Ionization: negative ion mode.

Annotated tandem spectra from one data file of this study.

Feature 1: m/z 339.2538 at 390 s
ms2 = {277.254: (14, "C19H33O- loss of CH2O3"), 295.264: (94, "C19H35O2- loss of CO2"), 339.254: (100, "C20H35O4- precursor")}
Which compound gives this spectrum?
Likely formula C20H36O4 ([M-H]-, ion C20H35O4-).

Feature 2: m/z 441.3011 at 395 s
ms2 = {136.053: 2, 163.077: 2, 213.128: (5, "C15H17O-"), 247.113: 2, 255.176: 3, 301.218: 3, 339.269: (8, "C24H35O-"), 349.254: (7, "C25H33O- loss of C3H8O3"), 357.222: 4, 367.264: (47, "C25H35O2- loss of C3H6O2"), 371.237: 3, 385.275: (100, "C25H37O3- loss of C3H4O"), 389.249: 4, 405.280: 3, 423.291: (21, "C28H39O3- loss of H2O"), 441.302: (82, "C28H41O4- precursor")}
Annotation?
Composition C28H41O4-; not identified further.

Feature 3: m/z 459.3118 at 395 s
ms2 = {299.259: (15, "C18H35O3-"), 300.262: 3, 441.301: (25, "C28H41O4- loss of H2O"), 442.304: 8, 445.296: (4, "C27H41O5- loss of CH2"), 459.312: (100, "C28H43O5- precursor")}
What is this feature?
Likely formula C28H44O5 ([M-H]-, ion C28H43O5-).

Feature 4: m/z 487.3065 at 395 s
ms2 = {299.259: (52, "C18H35O3-"), 300.262: 11, 441.301: (91, "C28H41O4- loss of CH2O2"), 442.304: 25, 445.296: (9, "C27H41O5- loss of C2H2O"), 487.307: (100, "C29H43O6- precursor")}
Identity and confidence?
Composition C29H43O6-; not identified further.

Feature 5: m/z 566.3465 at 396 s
ms2 = {78.959: 3, 152.996: 2, 168.044: 2, 224.069: (6, "C7H15NO5P-"), 242.080: 2, 281.249: (81, "C18H33O2-"), 506.325: (100, "C25H49NO7P- loss of C2H4O2"), 566.346: (31, "C27H53NO9P- precursor")}
Best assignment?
Level 3: LPC 18:1 | C26H52NO7P | [M+HCOO]-.

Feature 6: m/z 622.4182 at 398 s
ms2 = {88.040: (9, "C3H6NO2-"), 228.172: (7, "C11H22N3O2-"), 327.204: (16, "C15H27N4O4-"), 341.220: (26, "C16H29N4O4-"), 497.371: (10, "C26H49N4O5-"), 622.421: (100, "C32H56N5O7- precursor")}
Best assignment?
Likely formula C32H57N5O7 ([M-H]-, ion C32H56N5O7-). Class: Peptidomimetics.

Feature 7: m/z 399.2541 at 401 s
ms2 = {150.069: (20, "C9H10O2-•"), 194.059: (90, "C10H10O4-•"), 355.266: 8, 399.255: (100, "C25H35O4- precursor")}
Best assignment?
Likely formula C25H36O4 ([M-H]-, ion C25H35O4-). Class: Prenol lipids.
Structure candidates for C25H36O4 [M-H]-, most likely first: CC(C)=CCCC(C)=CCCC(C)=CCC1(C)C(=O)C(C)=C(O)C(C(=O)O)=C1C 10%; COc1cc(CCC(=O)O)ccc1OCC=C(C)CCC=C(C)CCC=C(C)C 5%; something else 85%

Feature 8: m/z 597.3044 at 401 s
ms2 = {78.959: (63, "O3P-"), 96.970: (14, "H2O4P-"), 152.996: (46, "C3H6O5P-"), 241.012: (16, "C6H10O8P-"), 281.249: (30, "C18H33O2-"), 597.305: (100, "C27H50O12P- precursor")}
Best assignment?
LPI 18:1, C27H51O12P, [M-H]-; lysophosphatidylinositol by its class-specific fragments.
